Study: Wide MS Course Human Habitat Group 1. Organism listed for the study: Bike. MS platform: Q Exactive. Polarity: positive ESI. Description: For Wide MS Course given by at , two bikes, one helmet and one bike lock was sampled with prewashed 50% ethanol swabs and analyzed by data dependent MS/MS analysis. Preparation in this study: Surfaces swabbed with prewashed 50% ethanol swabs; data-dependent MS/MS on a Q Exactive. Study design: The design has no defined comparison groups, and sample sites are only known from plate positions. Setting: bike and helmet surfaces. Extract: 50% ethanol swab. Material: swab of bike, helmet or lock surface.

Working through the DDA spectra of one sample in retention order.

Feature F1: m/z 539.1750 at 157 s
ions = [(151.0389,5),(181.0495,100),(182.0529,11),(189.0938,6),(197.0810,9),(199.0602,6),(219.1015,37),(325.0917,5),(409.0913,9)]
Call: C25H31O13+; most likely C25H30O13 as [M+H]+. No structure assigned.
Candidates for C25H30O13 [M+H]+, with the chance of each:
- COc1cc(C(=O)CCO)ccc1OC1OC(COC(=O)c2cc(OC)c(O)c(OC)c2)C(O)C(O)C1O (in silico): 0.09
- COc1cc(C(=O)CCOC2OC(COC(=O)c3cc(OC)c(O)c(OC)c3)C(O)C(O)C2O)ccc1O (in silico): 0.03
- something else: 0.88
Peaks:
- 151.0389 C8H7O3+
- 181.0495 C9H9O4+
- 197.0810 C10H13O4+
- 199.0602 C9H11O5+
- 219.1015 C13H15O3+
- 325.0917 C15H17O8+
- 409.0913 C22H17O8+

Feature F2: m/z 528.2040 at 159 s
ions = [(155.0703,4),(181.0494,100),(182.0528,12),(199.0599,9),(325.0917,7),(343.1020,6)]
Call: No confident match or formula.

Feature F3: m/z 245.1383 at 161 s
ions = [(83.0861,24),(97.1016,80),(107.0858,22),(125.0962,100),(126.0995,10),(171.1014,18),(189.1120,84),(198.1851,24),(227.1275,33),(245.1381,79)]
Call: The ion is C12H21O5+.
Peaks:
- 83.0861 C6H11+
- 97.1016 C7H13+
- 107.0858 C8H11+
- 125.0962 C8H13O+
- 171.1014 C9H15O3+ (C3H6O2 lost)
- 189.1120 C9H17O4+ (C3H4O lost)
- 227.1275 C12H19O4+ (H2O lost)
- 245.1381 C12H21O5+ precursor

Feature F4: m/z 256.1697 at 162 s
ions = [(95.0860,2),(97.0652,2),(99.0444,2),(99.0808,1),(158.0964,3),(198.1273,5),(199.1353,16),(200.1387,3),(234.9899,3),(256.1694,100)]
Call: The ion is C17H22NO+.
Peaks:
- 95.0860 C7H11+
- 97.0652 C6H9O+
- 99.0808 C6H11O+
- 158.0964 C11H12N+ (C6H10O lost)
- 198.1273 C14H16N+ (C3H6O lost)
- 199.1353 C14H17N+•
- 256.1694 C17H22NO+ precursor

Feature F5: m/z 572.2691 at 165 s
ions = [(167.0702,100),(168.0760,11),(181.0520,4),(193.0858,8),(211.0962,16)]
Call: C27H42NO12+; most likely C27H38O12 as [M+NH4]+. No structure assigned.
Peaks:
- 167.0702 C9H11O3+
- 193.0858 C11H13O3+
- 211.0962 C11H15O4+

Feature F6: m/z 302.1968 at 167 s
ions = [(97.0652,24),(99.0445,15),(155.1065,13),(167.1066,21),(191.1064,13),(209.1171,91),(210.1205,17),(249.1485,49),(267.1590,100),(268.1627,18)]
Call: C15H28NO5+; most likely C15H24O5 as [M+NH4]+. No structure assigned.
Peaks:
- 97.0652 C6H9O+
- 99.0445 C5H7O2+
- 155.1065 C9H15O2+
- 167.1066 C10H15O2+
- 191.1064 C12H15O2+
- 209.1171 C12H17O3+ (C3H11NO2 lost)
- 249.1485 C15H21O3+ (2 H2O + NH3 lost)
- 267.1590 C15H23O4+ (H2O + NH3 lost)

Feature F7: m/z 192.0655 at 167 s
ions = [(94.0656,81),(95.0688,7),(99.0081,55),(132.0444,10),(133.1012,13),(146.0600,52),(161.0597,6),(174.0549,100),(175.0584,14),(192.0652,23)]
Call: C10H10NO3+; most likely C10H9NO3 as [M+H]+. No structure assigned.
Candidates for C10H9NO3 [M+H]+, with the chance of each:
- 4-anilino-4-oxobut-2-enoic acid, O=C(O)C=CC(=O)Nc1ccccc1: 0.47
- something else: 0.53
Peaks:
- 94.0656 C6H8N+ (C4H2O3 lost)
- 99.0081 C4H3O3+ (C6H7N lost)
- 132.0444 C8H6NO+ (C2H4O2 lost)
- 146.0600 C9H8NO+ (CH2O2 lost)
- 174.0549 C10H8NO2+ (H2O lost)
- 192.0652 C10H10NO3+ precursor

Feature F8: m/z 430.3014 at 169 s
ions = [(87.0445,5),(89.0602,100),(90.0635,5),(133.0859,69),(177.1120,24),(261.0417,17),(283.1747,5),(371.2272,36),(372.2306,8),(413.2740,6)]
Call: C19H44NO9+; most likely C19H40O9 as [M+NH4]+. No structure assigned.
Candidates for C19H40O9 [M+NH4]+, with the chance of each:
- CC(CO)OCC(C)OCC(C)OCCOCCOCCOCCOCCO (in silico): 0.15
- CCCOCCOCCOCCOCCOCCOCCOCCOCCO: 0.07
- CC(C)OCCOCCOCCOCCOCCOCCOCCOCCO: 0.04
- CC(O)COC(C)COC(C)COCCOCCOCCOCCOCCO (in silico): 0.03
- something else: 0.71
Peaks:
- 87.0445 C4H7O2+
- 89.0602 C4H9O2+
- 133.0859 C6H13O3+
- 177.1120 C8H17O4+
- 283.1747 C12H27O7+
- 371.2272 C16H35O9+ (C3H9N lost)
- 413.2740 C19H41O9+ (NH3 lost)

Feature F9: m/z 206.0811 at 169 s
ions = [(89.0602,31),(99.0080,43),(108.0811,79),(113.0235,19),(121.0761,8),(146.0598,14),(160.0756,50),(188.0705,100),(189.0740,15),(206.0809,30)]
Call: C11H12NO3+; most likely C11H11NO3 as [M+H]+. No structure assigned.
Candidates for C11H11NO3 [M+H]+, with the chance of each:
- 4-(4-methylanilino)-4-oxobut-2-enoic acid, Cc1ccc(NC(=O)C=CC(=O)O)cc1: 0.15
- 4-(2-methylanilino)-4-oxobut-2-enoic acid, Cc1ccccc1NC(=O)C=CC(=O)O: 0.04
- something else: 0.81
Peaks:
- 99.0080 C4H3O3+
- 108.0811 C7H10N+ (C4H2O3 lost)
- 113.0235 C5H5O3+ (C6H7N lost)
- 146.0598 C9H8NO+ (C2H4O2 lost)
- 160.0756 C10H10NO+ (CH2O2 lost)
- 188.0705 C11H10NO2+ (H2O lost)
- 206.0809 C11H12NO3+ precursor

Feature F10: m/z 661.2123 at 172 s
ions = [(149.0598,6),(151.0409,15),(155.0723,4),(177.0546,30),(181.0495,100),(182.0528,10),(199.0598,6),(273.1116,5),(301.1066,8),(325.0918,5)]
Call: The ion is C32H37O15+.
Peaks:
- 149.0598 C9H9O2+
- 177.0546 C10H9O3+
- 181.0495 C9H9O4+
- 199.0598 C9H11O5+
- 273.1116 C16H17O4+
- 301.1066 C17H17O5+
- 325.0918 C15H17O8+

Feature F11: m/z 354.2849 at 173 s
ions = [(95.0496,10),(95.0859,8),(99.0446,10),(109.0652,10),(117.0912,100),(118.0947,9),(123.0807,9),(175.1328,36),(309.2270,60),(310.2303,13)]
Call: C17H40NO6+; most likely C17H36O6 as [M+NH4]+. No structure assigned.
Candidates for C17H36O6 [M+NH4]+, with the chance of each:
- CCOCC(C)OCC(C)OCC(C)OCC(C)OCC(C)O: 0.17
- CCOC(C)COC(C)COC(C)COC(C)COC(C)CO: 0.05
- something else: 0.78
Peaks:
- 95.0496 C6H7O+
- 95.0859 C7H11+
- 99.0446 C5H7O2+
- 109.0652 C7H9O+
- 117.0912 C6H13O2+
- 123.0807 C8H11O+
- 175.1328 C9H19O3+
- 309.2270 C15H33O6+ (C2H7N lost)

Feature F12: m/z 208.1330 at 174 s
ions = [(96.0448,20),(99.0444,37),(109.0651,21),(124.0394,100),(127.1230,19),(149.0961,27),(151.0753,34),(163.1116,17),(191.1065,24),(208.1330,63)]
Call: The ion is C12H18NO2+. Class: Pyridines and derivatives.
Peaks:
- 96.0448 C5H6NO+
- 99.0444 C5H7O2+
- 109.0651 C7H9O+ (C5H9NO lost)
- 124.0394 C6H6NO2+ (C6H12 lost)
- 149.0961 C10H13O+ (C2H5NO lost)
- 151.0753 C9H11O2+ (C3H7N lost)
- 163.1116 C11H15O+ (CH3NO lost)
- 191.1065 C12H15O2+ (NH3 lost)
- 208.1330 C12H18NO2+ precursor

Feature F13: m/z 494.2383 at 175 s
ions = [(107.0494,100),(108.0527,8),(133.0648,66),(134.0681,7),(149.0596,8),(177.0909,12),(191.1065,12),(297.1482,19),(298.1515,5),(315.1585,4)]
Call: Putatively 1,7-bis(4-hydroxyphenyl)-5-[(2R,3R,4S,5S,6R)-3,4,5-trihydroxy-6-(hydroxymethyl)oxan-2-yl]oxyheptan-3-one (C25H32O9, [M+NH4]+): C(=O)(CCc1ccc(O)cc1)CC(CCc1ccc(O)cc1)OC1OC(CO)C(O)C(O)C1O Regioisomers cannot be ruled out by MS2.
Peaks:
- 107.0494 C7H7O+
- 133.0648 C9H9O+
- 149.0596 C9H9O2+
- 177.0909 C11H13O2+
- 191.1065 C12H15O2+
- 297.1482 C19H21O3+
- 315.1585 C19H23O4+

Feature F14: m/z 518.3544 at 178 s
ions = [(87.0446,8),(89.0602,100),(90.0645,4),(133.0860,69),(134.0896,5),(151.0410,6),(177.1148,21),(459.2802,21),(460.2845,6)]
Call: The ion is C23H52NO11+.
Peaks:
- 87.0446 C4H7O2+
- 89.0602 C4H9O2+
- 133.0860 C6H13O3+
- 177.1148 C11H15NO+•
- 459.2802 C20H43O11+ (C3H9N lost)

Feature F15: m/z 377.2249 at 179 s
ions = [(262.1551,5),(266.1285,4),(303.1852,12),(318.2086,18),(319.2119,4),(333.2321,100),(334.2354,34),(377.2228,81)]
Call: Unassigned.

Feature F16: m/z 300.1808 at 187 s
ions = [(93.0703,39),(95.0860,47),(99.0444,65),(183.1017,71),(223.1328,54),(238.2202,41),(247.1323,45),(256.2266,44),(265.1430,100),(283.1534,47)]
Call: C15H26NO5+; most likely C15H22O5 as [M+NH4]+. No structure assigned.
Peaks:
- 93.0703 C7H9+
- 95.0860 C7H11+
- 99.0444 C5H7O2+
- 183.1017 C10H15O3+
- 223.1328 C13H19O3+ (C2H7NO2 lost)
- 247.1323 C15H19O3+ (2 H2O + NH3 lost)
- 265.1430 C15H21O4+ (H2O + NH3 lost)
- 283.1534 C15H23O5+ (NH3 lost)

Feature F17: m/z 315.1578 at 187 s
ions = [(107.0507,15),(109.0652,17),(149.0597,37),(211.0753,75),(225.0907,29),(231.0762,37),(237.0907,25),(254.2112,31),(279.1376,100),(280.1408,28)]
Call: C19H23O4+; most likely C19H22O4 as [M+H]+. No structure assigned.
Candidates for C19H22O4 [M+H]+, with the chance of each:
- Oc1ccc2cc1Oc1ccc(cc1)CCC(O)CC(O)CC2: 0.15
- Oc1ccc2cc1Oc1ccc(cc1)CCCCC(O)C(O)C2 (in silico): 0.04
- Oc1ccc2cc1Oc1ccc(cc1)C(O)CCCC(O)CC2: 0.04
- Oc1ccc2cc1Oc1ccc(cc1)C(O)CC(O)CCCC2: 0.03
- something else: 0.74
Peaks:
- 109.0652 C7H9O+
- 149.0597 C9H9O2+
- 211.0753 C14H11O2+
- 225.0907 C15H13O2+ (C4H10O2 lost)
- 237.0907 C16H13O2+ (C3H10O2 lost)
- 279.1376 C19H19O2+ (2 H2O lost)

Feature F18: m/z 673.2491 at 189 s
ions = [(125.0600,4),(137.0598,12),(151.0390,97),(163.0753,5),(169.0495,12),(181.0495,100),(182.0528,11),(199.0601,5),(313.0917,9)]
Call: The ion is C34H41O14+.
Peaks:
- 125.0600 C7H9O2+
- 137.0598 C8H9O2+
- 151.0390 C8H7O3+
- 163.0753 C10H11O2+
- 169.0495 C8H9O4+
- 181.0495 C9H9O4+
- 199.0601 C9H11O5+
- 313.0917 C14H17O8+

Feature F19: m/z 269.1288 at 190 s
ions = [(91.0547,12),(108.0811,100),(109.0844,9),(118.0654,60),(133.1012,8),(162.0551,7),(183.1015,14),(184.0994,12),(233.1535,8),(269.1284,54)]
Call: C16H17N2O2+; most likely C16H16N2O2 as [M+H]+. No structure assigned.
Candidates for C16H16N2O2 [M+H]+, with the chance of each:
- N,N'-bis(4-methylphenyl)oxamide, Cc1ccc(NC(=O)C(=O)Nc2ccc(C)cc2)cc1: 0.08
- N,N'-bis(2-methylphenyl)oxamide, Cc1ccccc1NC(=O)C(=O)Nc1ccccc1C: 0.07
- something else: 0.85
Peaks:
- 91.0547 C7H7+
- 108.0811 C7H10N+
- 118.0654 C8H8N+
- 133.1012 C10H13+
- 162.0551 C9H8NO2+
- 184.0994 C12H12N2+•
- 269.1284 C16H17N2O2+ precursor

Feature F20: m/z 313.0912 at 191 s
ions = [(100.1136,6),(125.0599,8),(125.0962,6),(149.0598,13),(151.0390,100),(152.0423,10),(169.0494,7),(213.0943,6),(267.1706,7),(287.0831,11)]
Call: The ion is C14H17O8+.
Peaks:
- 125.0599 C7H9O2+
- 125.0962 C8H13O+
- 149.0598 C9H9O2+
- 151.0390 C8H7O3+
- 169.0494 C8H9O4+

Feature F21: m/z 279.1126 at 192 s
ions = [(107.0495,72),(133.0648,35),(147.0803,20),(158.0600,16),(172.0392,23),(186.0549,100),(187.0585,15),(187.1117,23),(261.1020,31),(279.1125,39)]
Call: C17H15N2O2+; most likely C17H14N2O2 as [M+H]+. No structure assigned.
Peaks:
- 107.0495 C7H7O+
- 133.0648 C9H9O+
- 147.0803 C10H11O+
- 158.0600 C10H8NO+
- 172.0392 C10H6NO2+
- 186.0549 C11H8NO2+ (C6H7N lost)
- 261.1020 C17H13N2O+ (H2O lost)
- 279.1125 C17H15N2O2+ precursor

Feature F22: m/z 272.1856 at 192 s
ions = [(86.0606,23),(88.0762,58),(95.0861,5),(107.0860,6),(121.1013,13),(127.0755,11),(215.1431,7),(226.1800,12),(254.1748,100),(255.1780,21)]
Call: C14H26NO4+; most likely C14H25NO4 as [M+H]+. No structure assigned.
Candidates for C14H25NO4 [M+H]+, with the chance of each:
- O=C(O)CCCCCCCCC(=O)N1CCOCC1 (in silico): 0.16
- something else: 0.84
Peaks:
- 86.0606 C4H8NO+
- 88.0762 C4H10NO+
- 95.0861 C7H11+
- 107.0860 C8H11+
- 127.0755 C7H11O2+
- 226.1800 C13H24NO2+ (CH2O2 lost)
- 254.1748 C14H24NO3+ (H2O lost)

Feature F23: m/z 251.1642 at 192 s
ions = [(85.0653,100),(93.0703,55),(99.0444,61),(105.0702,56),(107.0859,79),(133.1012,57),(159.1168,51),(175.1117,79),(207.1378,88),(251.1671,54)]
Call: No confident match or formula.

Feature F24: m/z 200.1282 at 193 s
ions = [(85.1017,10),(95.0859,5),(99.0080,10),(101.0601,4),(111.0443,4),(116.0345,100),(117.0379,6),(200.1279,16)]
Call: C10H18NO3+; most likely C10H17NO3 as [M+H]+. No structure assigned.
Candidates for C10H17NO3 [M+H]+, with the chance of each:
- hexyl (Z)-4-amino-4-oxobut-2-enoate, CCCCCCOC(=O)C=CC(N)=O: 0.07
- 4-(3-methylpentan-2-ylamino)-4-oxobut-2-enoic acid, CCC(C)C(C)NC(=O)C=CC(=O)O: 0.05
- something else: 0.88
Peaks:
- 85.1017 C6H13+
- 95.0859 C7H11+
- 99.0080 C4H3O3+
- 101.0601 C5H9O2+ (C5H9NO lost)
- 111.0443 C6H7O2+ (C4H11NO lost)
- 116.0345 C4H6NO3+ (C6H12 lost)
- 200.1279 C10H18NO3+ precursor

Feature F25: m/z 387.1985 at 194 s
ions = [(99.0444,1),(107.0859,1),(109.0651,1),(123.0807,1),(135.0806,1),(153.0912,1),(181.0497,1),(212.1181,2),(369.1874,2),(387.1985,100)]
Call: C17H32NaO8+; most likely C17H32O8 as [M+Na]+. No structure assigned. This ion alone may not settle the call.
Peaks:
- 99.0444 C5H7O2+
- 107.0859 C8H11+
- 109.0651 C7H9O+
- 123.0807 C8H11O+
- 135.0806 C9H11O+
- 153.0912 C9H13O2+
- 181.0497 C9H9O4+
- 369.1874 C17H30NaO7+ (H2O lost)
- 387.1985 C17H32NaO8+ precursor

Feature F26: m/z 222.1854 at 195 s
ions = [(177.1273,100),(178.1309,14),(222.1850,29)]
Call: The ion is C14H24NO+.
Peaks:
- 177.1273 C12H17O+ (C2H7N lost)
- 222.1850 C14H24NO+ precursor

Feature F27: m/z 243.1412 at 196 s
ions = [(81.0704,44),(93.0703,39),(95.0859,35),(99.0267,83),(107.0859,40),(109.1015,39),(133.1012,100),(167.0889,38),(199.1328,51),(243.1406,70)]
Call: The ion is C13H23O2S+.
Peaks:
- 81.0704 C6H9+
- 93.0703 C7H9+
- 95.0859 C7H11+
- 99.0267 C5H7S+
- 107.0859 C8H11+
- 109.1015 C8H13+
- 133.1012 C10H13+
- 167.0889 C10H15S+ (C3H8O2 lost)
- 243.1406 C13H23O2S+ precursor

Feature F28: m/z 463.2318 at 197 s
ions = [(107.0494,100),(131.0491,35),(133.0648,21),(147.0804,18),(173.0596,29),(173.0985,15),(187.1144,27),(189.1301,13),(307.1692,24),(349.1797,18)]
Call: Tentative: 2-[1,7-bis(4-hydroxyphenyl)heptan-3-yloxy]-6-(hydroxymethyl)oxane-3,4,5-triol (C25H34O8, [M+H]+), OCC1OC(OC(CCCCc2ccc(O)cc2)CCc2ccc(O)cc2)C(O)C(O)C1O, or a close isomer.
Peaks:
- 107.0494 C7H7O+
- 131.0491 C9H7O+
- 133.0648 C9H9O+
- 147.0804 C10H11O+
- 173.0596 C11H9O2+
- 349.1797 C23H25O3+

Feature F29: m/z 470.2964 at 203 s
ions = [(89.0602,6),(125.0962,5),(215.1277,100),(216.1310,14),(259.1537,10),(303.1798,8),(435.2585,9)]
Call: C21H44NO10+; most likely C21H40O10 as [M+NH4]+. No structure assigned.
Candidates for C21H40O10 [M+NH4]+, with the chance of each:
- O=C(O)CCCCCCCC(=O)OCCOCCOCCOCCOCCOCCO (in silico): 0.21
- something else: 0.79
Peaks:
- 89.0602 C4H9O2+
- 125.0962 C8H13O+
- 215.1277 C11H19O4+
- 435.2585 C21H39O9+ (H2O + NH3 lost)

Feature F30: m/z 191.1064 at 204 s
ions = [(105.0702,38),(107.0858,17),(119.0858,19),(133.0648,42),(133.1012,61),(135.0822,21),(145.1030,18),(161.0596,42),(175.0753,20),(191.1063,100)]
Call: The ion is C12H15O2+.
Peaks:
- 105.0702 C8H9+ (C4H6O2 lost)
- 107.0858 C8H11+ (C4H4O2 lost)
- 119.0858 C9H11+ (C3H4O2 lost)
- 133.0648 C9H9O+ (C3H6O lost)
- 133.1012 C10H13+ (C2H2O2 lost)
- 161.0596 C10H9O2+ (C2H6 lost)
- 175.0753 C11H11O2+ (CH4 lost)
- 191.1063 C12H15O2+ precursor

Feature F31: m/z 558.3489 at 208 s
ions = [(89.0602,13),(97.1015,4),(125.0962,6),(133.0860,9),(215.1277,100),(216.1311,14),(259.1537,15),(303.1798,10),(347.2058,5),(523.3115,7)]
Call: C25H52NO12+; most likely C25H48O12 as [M+NH4]+. No structure assigned.
Candidates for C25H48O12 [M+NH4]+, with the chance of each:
- O=C(O)CCCCCCCC(=O)OCCOCCOCCOCCOCCOCCOCCOCCO (in silico): 0.13
- O=C(CCCCCCCC(=O)OCCOCCOCCOCCO)OCCOCCOCCOCCO (in silico): 0.09
- something else: 0.78
Peaks:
- 89.0602 C4H9O2+
- 97.1015 C7H13+
- 125.0962 C8H13O+
- 133.0860 C6H13O3+
- 215.1277 C11H19O4+
- 259.1537 C13H23O5+
- 303.1798 C15H27O6+
- 523.3115 C25H47O11+ (H2O + NH3 lost)

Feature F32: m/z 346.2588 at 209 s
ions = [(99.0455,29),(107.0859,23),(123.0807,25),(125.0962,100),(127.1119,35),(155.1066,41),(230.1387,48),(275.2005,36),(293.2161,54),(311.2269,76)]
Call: The ion is C18H36NO5+.
Peaks:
- 107.0859 C8H11+
- 123.0807 C8H11O+
- 125.0962 C8H13O+
- 127.1119 C8H15O+
- 155.1066 C9H15O2+
- 230.1387 C11H20NO4+
- 275.2005 C18H27O2+ (H9NO3 lost)

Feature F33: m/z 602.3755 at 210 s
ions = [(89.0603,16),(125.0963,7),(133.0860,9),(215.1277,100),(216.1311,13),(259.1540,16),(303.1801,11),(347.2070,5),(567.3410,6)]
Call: C27H56NO13+; most likely C27H52O13 as [M+NH4]+. No structure assigned.
Candidates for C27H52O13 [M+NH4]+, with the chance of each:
- O=C(O)CCCCCCCC(=O)OCCOCCOCCOCCOCCOCCOCCOCCOCCO (in silico): 0.15
- O=C(CCCCCCCC(=O)OCCOCCOCCOCCOCCO)OCCOCCOCCOCCO (in silico): 0.07
- something else: 0.78
Peaks:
- 89.0603 C4H9O2+
- 125.0963 C8H13O+
- 133.0860 C6H13O3+
- 215.1277 C11H19O4+
- 259.1540 C13H23O5+
- 303.1801 C15H27O6+

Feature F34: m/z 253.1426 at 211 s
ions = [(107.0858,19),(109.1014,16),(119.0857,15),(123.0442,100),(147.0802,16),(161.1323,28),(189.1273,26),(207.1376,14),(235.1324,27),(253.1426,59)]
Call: C14H21O4+; most likely C14H20O4 as [M+H]+. No structure assigned.
Peaks:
- 107.0858 C8H11+
- 109.1014 C8H13+
- 119.0857 C9H11+
- 123.0442 C7H7O2+
- 147.0802 C10H11O+
- 161.1323 C12H17+ (C2H4O4 lost)
- 189.1273 C13H17O+ (CH2O2 + H2O lost)
- 207.1376 C13H19O2+ (CH2O2 lost)
- 235.1324 C14H19O3+ (H2O lost)
- 253.1426 C14H21O4+ precursor

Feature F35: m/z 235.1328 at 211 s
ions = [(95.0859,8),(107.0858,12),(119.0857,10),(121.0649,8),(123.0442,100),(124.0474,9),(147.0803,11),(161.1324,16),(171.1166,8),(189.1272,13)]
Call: The ion is C14H19O3+. May be an in-source fragment of F34.
Peaks:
- 95.0859 C7H11+
- 107.0858 C8H11+
- 119.0857 C9H11+
- 121.0649 C8H9O+
- 123.0442 C7H7O2+
- 147.0803 C10H11O+ (C4H8O2 lost)
- 161.1324 C12H17+ (C2H2O3 lost)
- 171.1166 C13H15+ (CH2O2 + H2O lost)
- 189.1272 C13H17O+ (CH2O2 lost)

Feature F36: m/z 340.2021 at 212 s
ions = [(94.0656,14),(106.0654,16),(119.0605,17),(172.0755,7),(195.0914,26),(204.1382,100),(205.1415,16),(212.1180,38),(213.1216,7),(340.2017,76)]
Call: Formula C20H25N3O2 ([M+H]+), rings plus double bonds: 10. No structure assigned.
Peaks:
- 94.0656 C6H8N+
- 106.0654 C7H8N+
- 119.0605 C7H7N2+
- 172.0755 C11H10NO+
- 195.0914 C13H11N2+
- 204.1382 C13H18NO+
- 212.1180 C13H14N3+
- 340.2017 C20H26N3O2+ precursor

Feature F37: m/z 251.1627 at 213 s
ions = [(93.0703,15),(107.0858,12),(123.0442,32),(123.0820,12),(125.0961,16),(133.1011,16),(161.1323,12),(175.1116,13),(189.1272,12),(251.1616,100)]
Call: No confident match or formula.

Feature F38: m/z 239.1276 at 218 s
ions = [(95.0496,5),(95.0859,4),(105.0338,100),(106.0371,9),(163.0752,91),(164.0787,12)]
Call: C13H19O4+; most likely C13H18O4 as [M+H]+. No structure assigned. Class: Benzene and substituted derivatives.
Peaks:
- 95.0496 C6H7O+
- 95.0859 C7H11+
- 105.0338 C7H5O+
- 163.0752 C10H11O2+ (C3H8O2 lost)
